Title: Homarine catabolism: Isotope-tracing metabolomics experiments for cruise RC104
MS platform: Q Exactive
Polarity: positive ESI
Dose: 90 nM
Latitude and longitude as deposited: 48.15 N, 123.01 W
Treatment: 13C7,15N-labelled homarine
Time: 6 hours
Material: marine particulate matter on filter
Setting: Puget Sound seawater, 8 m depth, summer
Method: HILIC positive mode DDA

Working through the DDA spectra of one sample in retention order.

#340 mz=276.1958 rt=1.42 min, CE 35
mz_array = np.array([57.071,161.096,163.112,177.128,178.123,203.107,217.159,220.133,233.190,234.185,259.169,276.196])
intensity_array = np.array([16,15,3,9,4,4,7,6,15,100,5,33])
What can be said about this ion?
Ion formula C17H26NO2+; adduct and structure open.
Chance of each structure for C17H25NO2 [M+H]+: CC(C)(C)c1cc(C2CC(=O)N2)cc(C(C)(C)C)c1O (in silico) (10%); 3-(3,5-ditert-butyl-2-hydroxyphenyl)prop-2-enamide, CC(C)(C)c1cc(C=CC(N)=O)c(O)c(C(C)(C)C)c1 (3%); other (87%)
Peak assignments: 276.196: C17H26NO2+ (precursor); 259.169: C17H23O2+ (loss of NH3); 234.185: C15H24NO+ (loss of C2H2O); 233.190: C16H25O+ (loss of HNCO); 220.133: C13H18NO2+ (loss of C4H8); 217.159: C15H21O+ (loss of C2H5NO); 177.128: C12H17O+ (loss of C5H9NO); 161.096: C11H13O+ (loss of C6H13NO); 57.071: C4H9+

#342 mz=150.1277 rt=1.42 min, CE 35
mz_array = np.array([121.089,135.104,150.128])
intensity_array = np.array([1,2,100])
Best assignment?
Ion formula C10H16N+; adduct and structure open.
Peak assignments: 150.128: C10H16N+ (precursor); 135.104: C9H13N+•; 121.089: C8H11N+•

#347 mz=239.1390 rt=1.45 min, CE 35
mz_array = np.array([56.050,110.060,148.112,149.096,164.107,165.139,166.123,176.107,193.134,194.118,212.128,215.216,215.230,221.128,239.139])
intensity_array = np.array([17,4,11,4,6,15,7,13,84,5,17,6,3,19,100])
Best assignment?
Ion formula C12H19N2O3+; adduct and structure open. Class: Carboxylic acids and derivatives.
Peak assignments: 239.139: C12H19N2O3+ (precursor); 221.128: C12H17N2O2+ (loss of H2O); 212.128: C11H18NO3+ (loss of HCN); 194.118: C11H16NO2+ (loss of CH3NO); 193.134: C11H17N2O+ (loss of CH2O2); 176.107: C11H14NO+ (loss of CH5NO2); 166.123: C10H16NO+ (loss of C2H3NO2); 165.139: C10H17N2+ (loss of C2H2O3); 164.107: C10H14NO+ (loss of C2H5NO2); 149.096: C10H13O+ (loss of C2H6N2O2); 148.112: C10H14N+ (loss of C2H5NO3); 110.060: C6H8NO+ (loss of C6H11NO2); 56.050: C3H6N+ (loss of C9H13NO3)

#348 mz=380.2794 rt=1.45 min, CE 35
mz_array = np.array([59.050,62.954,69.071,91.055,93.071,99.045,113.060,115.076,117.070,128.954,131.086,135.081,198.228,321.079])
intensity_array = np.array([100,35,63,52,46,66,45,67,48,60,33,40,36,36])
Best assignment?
Ion formula C22H38NO4+; adduct and structure open.
Peak assignments: 135.081: C9H11O+; 131.086: C10H11+; 117.070: C9H9+; 115.076: C6H11O2+; 113.060: C6H9O2+; 99.045: C5H7O2+; 93.071: C7H9+; 91.055: C7H7+; 69.071: C5H9+; 59.050: C3H7O+

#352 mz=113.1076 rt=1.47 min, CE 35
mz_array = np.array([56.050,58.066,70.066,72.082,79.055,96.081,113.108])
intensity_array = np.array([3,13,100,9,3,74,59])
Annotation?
Ion C6H13N2+, likely [M+H]+ of C6H12N2; structure open.
Peak assignments: 113.108: C6H13N2+ (precursor); 96.081: C6H10N+ (loss of NH3); 72.082: C4H10N+ (loss of C2H3N); 70.066: C4H8N+ (loss of C2H5N); 58.066: C3H8N+ (loss of C3H5N)

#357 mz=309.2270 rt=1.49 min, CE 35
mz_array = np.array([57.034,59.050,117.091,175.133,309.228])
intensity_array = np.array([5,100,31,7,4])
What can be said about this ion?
Ion formula C15H33O6+; adduct and structure open. Class: Organooxygen compounds.
Peak assignments: 309.228: C15H33O6+ (precursor); 175.133: C9H19O3+ (loss of C6H14O3); 117.091: C6H13O2+ (loss of C9H20O4); 59.050: C3H7O+; 57.034: C3H5O+

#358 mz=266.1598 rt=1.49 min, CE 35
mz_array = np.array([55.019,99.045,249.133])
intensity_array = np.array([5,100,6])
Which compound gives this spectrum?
Ion formula C11H24NO6+; adduct and structure open.
Peak assignments: 249.133: C11H21O6+ (loss of NH3); 99.045: C5H7O2+ (loss of C6H17NO4); 55.019: C3H3O+

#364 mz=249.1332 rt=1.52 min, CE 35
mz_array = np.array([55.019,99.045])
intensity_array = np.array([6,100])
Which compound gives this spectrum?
Ion C11H21O6+, likely [M+H]+ of C11H20O6; structure open.
Chance of each structure for C11H20O6 [M+H]+: 2-[2-[2-(2-hydroxyethoxy)ethoxy]ethoxy]ethyl prop-2-enoate, C=CC(=O)OCCOCCOCCOCCO (49%); C=CC(=O)OCCOC(C)C(CO)(CO)CO (7%); other (44%)
Peak assignments: 99.045: C5H7O2+ (loss of C6H14O4); 55.019: C3H3O+ (loss of C8H18O5)

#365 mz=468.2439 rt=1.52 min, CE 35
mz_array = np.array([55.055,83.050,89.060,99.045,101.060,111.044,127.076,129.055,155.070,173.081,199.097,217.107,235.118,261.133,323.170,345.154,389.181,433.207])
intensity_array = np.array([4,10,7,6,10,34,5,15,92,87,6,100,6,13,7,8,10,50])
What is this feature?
Ion C20H38NO11+, likely [M+NH4]+ of C20H34O11; structure open.
Chance of each structure for C20H34O11 [M+NH4]+: O=C(O)CCCCC(=O)OCCOCCOCCOCCOC(=O)CCCCC(=O)O (7%); O=C(CCCCC(=O)OCCOCCOC(=O)CCCCC(=O)OCCO)OCCO (in silico) (5%); other (88%)
Peak assignments: 389.181: C18H29O9+ (loss of C2H9NO2); 323.170: C14H27O8+ (loss of C6H11NO3); 261.133: C12H21O6+; 235.118: C10H19O6+; 217.107: C10H17O5+; 199.097: C10H15O4+; 173.081: C8H13O4+; 155.070: C8H11O3+; 129.055: C6H9O3+; 127.076: C7H11O2+; 111.044: C6H7O2+; 101.060: C5H9O2+; 99.045: C5H7O2+; 89.060: C4H9O2+; 83.050: C5H7O+; 55.055: C4H7+

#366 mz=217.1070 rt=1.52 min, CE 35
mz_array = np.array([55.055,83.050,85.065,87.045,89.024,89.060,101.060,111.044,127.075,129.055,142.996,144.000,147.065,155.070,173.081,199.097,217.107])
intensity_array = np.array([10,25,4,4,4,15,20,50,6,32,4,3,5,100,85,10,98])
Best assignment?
Ion formula C10H17O5+; adduct and structure open.
Peak assignments: 217.107: C10H17O5+ (precursor); 199.097: C10H15O4+ (loss of H2O); 173.081: C8H13O4+ (loss of C2H4O); 155.070: C8H11O3+ (loss of C2H6O2); 147.065: C6H11O4+ (loss of C4H6O); 129.055: C6H9O3+ (loss of C4H8O2); 127.075: C7H11O2+ (loss of C3H6O3); 111.044: C6H7O2+ (loss of C4H10O3); 101.060: C5H9O2+ (loss of C5H8O3); 89.060: C4H9O2+ (loss of C6H8O3); 83.050: C5H7O+ (loss of C5H10O4); 55.055: C4H7+ (loss of C6H10O5)

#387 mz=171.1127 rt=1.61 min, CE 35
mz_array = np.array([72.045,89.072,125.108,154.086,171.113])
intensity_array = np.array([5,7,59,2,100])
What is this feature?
Ion formula C8H15N2O2+; adduct and structure open.
Peak assignments: 171.113: C8H15N2O2+ (precursor); 125.108: C7H13N2+ (loss of CH2O2); 89.072: C3H9N2O+ (loss of C5H6O); 72.045: C3H6NO+ (loss of C5H9NO)

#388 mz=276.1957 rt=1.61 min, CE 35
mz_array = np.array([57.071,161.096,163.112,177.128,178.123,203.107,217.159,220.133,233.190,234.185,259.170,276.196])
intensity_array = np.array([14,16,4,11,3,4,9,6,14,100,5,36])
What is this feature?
Ion formula C17H26NO2+; adduct and structure open.
Chance of each structure for C17H25NO2 [M+H]+: CC(C)(C)c1cc(C2CC(=O)N2)cc(C(C)(C)C)c1O (in silico) (10%); 3-(3,5-ditert-butyl-2-hydroxyphenyl)prop-2-enamide, CC(C)(C)c1cc(C=CC(N)=O)c(O)c(C(C)(C)C)c1 (3%); other (87%)
Peak assignments: 276.196: C17H26NO2+ (precursor); 259.170: C17H23O2+ (loss of NH3); 234.185: C15H24NO+ (loss of C2H2O); 233.190: C16H25O+ (loss of HNCO); 220.133: C13H18NO2+ (loss of C4H8); 217.159: C15H21O+ (loss of C2H5NO); 203.107: C13H15O2+ (loss of C4H11N); 177.128: C12H17O+ (loss of C5H9NO); 161.096: C11H13O+ (loss of C6H13NO); 57.071: C4H9+

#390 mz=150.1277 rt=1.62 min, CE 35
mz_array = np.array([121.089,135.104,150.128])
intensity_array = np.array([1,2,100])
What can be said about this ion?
Ion formula C10H16N+; adduct and structure open.
Peak assignments: 150.128: C10H16N+ (precursor); 135.104: C9H13N+•; 121.089: C8H11N+•

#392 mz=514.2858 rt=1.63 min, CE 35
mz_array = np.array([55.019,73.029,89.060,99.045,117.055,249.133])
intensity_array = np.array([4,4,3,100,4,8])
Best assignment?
Ion C22H44NO12+, likely [M+NH4]+ of C22H40O12; structure open.
Chance of each structure for C22H40O12 [M+NH4]+: C=CC(=O)OCCOCCOCCOCCOCCOCCOCCOCCOCCC(=O)O (6%); O=C1CCOCCOCCOCCOCCOC(=O)CCOCCOCCOCCOCCO1 (in silico) (5%); other (89%)
Peak assignments: 249.133: C11H21O6+; 99.045: C5H7O2+; 73.029: C3H5O2+; 55.019: C3H3O+

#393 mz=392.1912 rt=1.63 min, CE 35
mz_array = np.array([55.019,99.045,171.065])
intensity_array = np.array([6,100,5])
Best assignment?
Ion C17H30NO9+, likely [M+NH4]+ of C17H26O9; structure open. Class: Carboxylic acids and derivatives.
Chance of each structure for C17H26O9 [M+NH4]+: C=CC(=O)OCCOCCOCCOCCOC(=O)CCOC(=O)C=C (in silico) (17%); other (83%)
Peak assignments: 171.065: C8H11O4+; 99.045: C5H7O2+; 55.019: C3H3O+

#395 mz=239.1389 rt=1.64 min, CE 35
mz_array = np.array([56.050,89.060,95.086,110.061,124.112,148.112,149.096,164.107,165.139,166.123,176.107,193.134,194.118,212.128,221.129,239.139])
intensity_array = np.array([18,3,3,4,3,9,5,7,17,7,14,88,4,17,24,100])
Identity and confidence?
Ion formula C12H19N2O3+; adduct and structure open.
Peak assignments: 239.139: C12H19N2O3+ (precursor); 221.129: C12H17N2O2+ (loss of H2O); 212.128: C11H18NO3+ (loss of HCN); 194.118: C11H16NO2+ (loss of CH3NO); 193.134: C11H17N2O+ (loss of CH2O2); 176.107: C11H14NO+ (loss of CH5NO2); 166.123: C10H16NO+ (loss of C2H3NO2); 165.139: C10H17N2+ (loss of C2H2O3); 164.107: C10H14NO+ (loss of C2H5NO2); 149.096: C10H13O+ (loss of C2H6N2O2); 148.112: C10H14N+ (loss of C2H5NO3); 110.061: C6H8NO+ (loss of C6H11NO2); 56.050: C3H6N+ (loss of C9H13NO3)

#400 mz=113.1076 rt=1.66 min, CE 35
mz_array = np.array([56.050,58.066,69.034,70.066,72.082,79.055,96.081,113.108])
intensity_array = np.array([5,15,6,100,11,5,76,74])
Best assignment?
Ion C6H13N2+, likely [M+H]+ of C6H12N2; structure open.
Peak assignments: 113.108: C6H13N2+ (precursor); 96.081: C6H10N+ (loss of NH3); 72.082: C4H10N+ (loss of C2H3N); 70.066: C4H8N+ (loss of C2H5N); 58.066: C3H8N+ (loss of C3H5N); 56.050: C3H6N+ (loss of C3H7N)

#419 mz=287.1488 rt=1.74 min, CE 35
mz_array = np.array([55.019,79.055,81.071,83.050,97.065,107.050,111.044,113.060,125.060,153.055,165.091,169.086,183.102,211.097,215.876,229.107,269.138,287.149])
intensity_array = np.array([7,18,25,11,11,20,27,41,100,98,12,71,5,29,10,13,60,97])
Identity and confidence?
Ion formula C14H23O6+; adduct and structure open.
Peak assignments: 287.149: C14H23O6+ (precursor); 269.138: C14H21O5+ (loss of H2O); 229.107: C11H17O5+ (loss of C3H6O); 211.097: C11H15O4+ (loss of C3H8O2); 183.102: C10H15O3+ (loss of C4H8O3); 169.086: C9H13O3+ (loss of C5H10O3); 165.091: C10H13O2+ (loss of C4H10O4); 153.055: C8H9O3+ (loss of C6H14O3); 125.060: C7H9O2+ (loss of C7H14O4); 113.060: C6H9O2+ (loss of C8H14O4); 111.044: C6H7O2+ (loss of C8H16O4); 107.050: C7H7O+ (loss of C7H16O5); 97.065: C6H9O+ (loss of C8H14O5); 83.050: C5H7O+; 81.071: C6H9+; 79.055: C6H7+; 55.019: C3H3O+

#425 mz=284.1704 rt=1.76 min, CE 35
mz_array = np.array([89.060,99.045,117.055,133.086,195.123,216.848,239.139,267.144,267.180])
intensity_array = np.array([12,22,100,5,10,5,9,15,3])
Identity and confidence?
Ion C11H26NO7+, likely [M+NH4]+ of C11H22O7; structure open.
Chance of each structure for C11H22O7 [M+NH4]+: CC(O)C(=O)OCCOCCOCCOCCO (in silico) (15%); other (85%)
Peak assignments: 267.144: C11H23O7+ (loss of NH3); 195.123: C8H19O5+ (loss of C3H7NO2); 133.086: C6H13O3+ (loss of C5H13NO4); 117.055: C5H9O3+ (loss of C6H17NO4); 99.045: C5H7O2+ (loss of C6H19NO5); 89.060: C4H9O2+ (loss of C7H17NO5)

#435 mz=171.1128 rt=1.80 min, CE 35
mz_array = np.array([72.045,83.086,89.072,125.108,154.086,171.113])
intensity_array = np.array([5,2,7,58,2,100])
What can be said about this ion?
Ion C8H15N2O2+, likely [M+H]+ of C8H14N2O2; structure open.
Peak assignments: 171.113: C8H15N2O2+ (precursor); 125.108: C7H13N2+ (loss of CH2O2); 89.072: C3H9N2O+ (loss of C5H6O); 72.045: C3H6NO+ (loss of C5H9NO)

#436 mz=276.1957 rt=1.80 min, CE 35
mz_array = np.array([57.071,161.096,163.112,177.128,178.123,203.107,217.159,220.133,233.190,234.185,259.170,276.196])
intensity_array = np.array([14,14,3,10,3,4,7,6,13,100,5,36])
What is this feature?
Ion formula C17H26NO2+; adduct and structure open.
Chance of each structure for C17H25NO2 [M+H]+: CC(C)(C)c1cc(C2CC(=O)N2)cc(C(C)(C)C)c1O (in silico) (10%); 3-(3,5-ditert-butyl-2-hydroxyphenyl)prop-2-enamide, CC(C)(C)c1cc(C=CC(N)=O)c(O)c(C(C)(C)C)c1 (3%); other (87%)
Peak assignments: 276.196: C17H26NO2+ (precursor); 259.170: C17H23O2+ (loss of NH3); 234.185: C15H24NO+ (loss of C2H2O); 233.190: C16H25O+ (loss of HNCO); 220.133: C13H18NO2+ (loss of C4H8); 217.159: C15H21O+ (loss of C2H5NO); 177.128: C12H17O+ (loss of C5H9NO); 161.096: C11H13O+ (loss of C6H13NO); 57.071: C4H9+

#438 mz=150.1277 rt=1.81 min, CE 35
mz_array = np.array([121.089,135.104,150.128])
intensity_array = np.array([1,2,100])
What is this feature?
Ion formula C10H16N+; adduct and structure open.
Peak assignments: 150.128: C10H16N+ (precursor); 135.104: C9H13N+•; 121.089: C8H11N+•

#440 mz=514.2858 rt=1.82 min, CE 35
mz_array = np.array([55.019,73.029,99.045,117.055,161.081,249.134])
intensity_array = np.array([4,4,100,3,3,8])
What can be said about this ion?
Ion C22H44NO12+, likely [M+NH4]+ of C22H40O12; structure open.
Chance of each structure for C22H40O12 [M+NH4]+: C=CC(=O)OCCOCCOCCOCCOCCOCCOCCOCCOCCC(=O)O (6%); O=C1CCOCCOCCOCCOCCOC(=O)CCOCCOCCOCCOCCO1 (in silico) (5%); other (89%)
Peak assignments: 249.134: C11H21O6+; 99.045: C5H7O2+; 55.019: C3H3O+

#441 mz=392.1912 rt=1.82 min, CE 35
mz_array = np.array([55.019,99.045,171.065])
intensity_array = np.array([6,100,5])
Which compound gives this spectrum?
Ion C17H30NO9+, likely [M+NH4]+ of C17H26O9; structure open.
Chance of each structure for C17H26O9 [M+NH4]+: C=CC(=O)OCCOCCOCCOCCOC(=O)CCOC(=O)C=C (in silico) (17%); other (83%)
Peak assignments: 171.065: C8H11O4+; 99.045: C5H7O2+; 55.019: C3H3O+

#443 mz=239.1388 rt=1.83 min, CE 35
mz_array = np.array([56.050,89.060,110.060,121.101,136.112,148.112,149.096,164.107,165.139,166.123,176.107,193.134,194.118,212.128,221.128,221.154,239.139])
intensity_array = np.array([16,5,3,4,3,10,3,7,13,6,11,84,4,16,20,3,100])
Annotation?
Ion formula C12H19N2O3+; adduct and structure open. Class: Carboxylic acids and derivatives.
Chance of each structure for C12H18N2O3 [M+H]+: O=C(O)C1C2CNCC(C2)C2CCCC(=O)N21 (4%); 2-amino-6-(2-formyl-5-methylpyrrol-1-yl)hexanoic acid, Cc1ccc(C=O)n1CCCCC(N)C(=O)O (in silico) (4%); O=C(O)C1CC2(CN1)CC1(CCCC1)NC2=O (3%); other (89%)
Peak assignments: 239.139: C12H19N2O3+ (precursor); 221.128: C12H17N2O2+ (loss of H2O); 212.128: C11H18NO3+ (loss of HCN); 194.118: C11H16NO2+ (loss of CH3NO); 193.134: C11H17N2O+ (loss of CH2O2); 176.107: C11H14NO+ (loss of CH5NO2); 166.123: C10H16NO+ (loss of C2H3NO2); 165.139: C10H17N2+ (loss of C2H2O3); 164.107: C10H14NO+ (loss of C2H5NO2); 148.112: C10H14N+ (loss of C2H5NO3); 121.101: C9H13+ (loss of C3H6N2O3); 56.050: C3H6N+ (loss of C9H13NO3)

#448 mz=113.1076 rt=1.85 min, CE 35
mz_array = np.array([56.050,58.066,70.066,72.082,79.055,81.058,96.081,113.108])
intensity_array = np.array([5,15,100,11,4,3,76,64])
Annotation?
Ion C6H13N2+, likely [M+H]+ of C6H12N2; structure open.
Peak assignments: 113.108: C6H13N2+ (precursor); 96.081: C6H10N+ (loss of NH3); 72.082: C4H10N+ (loss of C2H3N); 70.066: C4H8N+ (loss of C2H5N); 58.066: C3H8N+ (loss of C3H5N); 56.050: C3H6N+ (loss of C3H7N)

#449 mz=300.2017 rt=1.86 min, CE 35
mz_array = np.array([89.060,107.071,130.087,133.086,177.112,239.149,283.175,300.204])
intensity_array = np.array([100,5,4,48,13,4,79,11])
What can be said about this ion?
Best structure, with high confidence: Hexaethylene glycol, OCCOCCOCCOCCOCCOCCO (C12H26O7, [M+NH4]+).
Chance of each structure for C12H26O7 [M+NH4]+: Hexaethylene glycol, OCCOCCOCCOCCOCCOCCO (93%); other (7%)
Peak assignments: 300.204: C12H30NO7+ (precursor); 283.175: C12H27O7+ (loss of NH3); 133.086: C6H13O3+ from *CCOCCOCCO; 107.071: C4H11O3+ from *OCCOCCO; 89.060: C4H9O2+ from *CCOCCO

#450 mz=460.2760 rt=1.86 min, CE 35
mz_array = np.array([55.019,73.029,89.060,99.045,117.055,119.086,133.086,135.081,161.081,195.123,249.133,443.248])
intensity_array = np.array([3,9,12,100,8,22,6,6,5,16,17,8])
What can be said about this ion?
Ion C19H42NO11+, likely [M+NH4]+ of C19H38O11; structure open.
Chance of each structure for C19H38O11 [M+NH4]+: O=C(O)CCOCCOCCOCCOCCOCCOCCOCCOCCO (20%); O=C(CCOCCOCCOCCOCCO)OCCOCCOCCOCCO (in silico) (15%); other (65%)
Peak assignments: 249.133: C11H21O6+; 195.123: C8H19O5+; 161.081: C7H13O4+; 135.081: C9H11O+; 133.086: C6H13O3+; 119.086: C9H11+; 117.055: C5H9O3+; 99.045: C5H7O2+; 89.060: C4H9O2+; 73.029: C3H5O2+

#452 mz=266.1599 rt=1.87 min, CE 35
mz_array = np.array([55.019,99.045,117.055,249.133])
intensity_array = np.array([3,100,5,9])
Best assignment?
Ion formula C11H24NO6+; adduct and structure open.
Peak assignments: 249.133: C11H21O6+ (loss of NH3); 117.055: C5H9O3+ (loss of C6H15NO3); 99.045: C5H7O2+ (loss of C6H17NO4)
